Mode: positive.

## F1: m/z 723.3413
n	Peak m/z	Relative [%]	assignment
1	123.081	5.8	C8H11O+
2	411.138	6.8
3	413.153	10.8
4	425.152	16.0
5	568.365	6.7
6	661.340	13.5	C38H42FN8O2+ loss of CH2O3
7	678.338	7.6	C38H44N7O5+ loss of CFN
8	679.352	36.8	C38H44FN8O3+ loss of CO2
9	680.354	8.6
10	723.342	100.0	C39H44FN8O5+ (precursor)
Call: C39H44FN8O5+ fits the precursor and fragments; [M+H]+ of C39H43FN8O5. Structure not assigned. Elutes at 444 s.

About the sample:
Species: Pedobacter sp. CF074
Instrument: Q Exactive
Study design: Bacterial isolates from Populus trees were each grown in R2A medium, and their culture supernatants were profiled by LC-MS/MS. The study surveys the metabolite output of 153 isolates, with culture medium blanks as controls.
Material: culture supernatant
Strain: Pedobacter sp. CF074
Medium: R2A
Extract: methanol-water (1:1)
Method: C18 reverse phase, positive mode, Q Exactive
Data set: Populus trees 153 microbial isolates
Keywords: Populus tree, Plant-microbiome
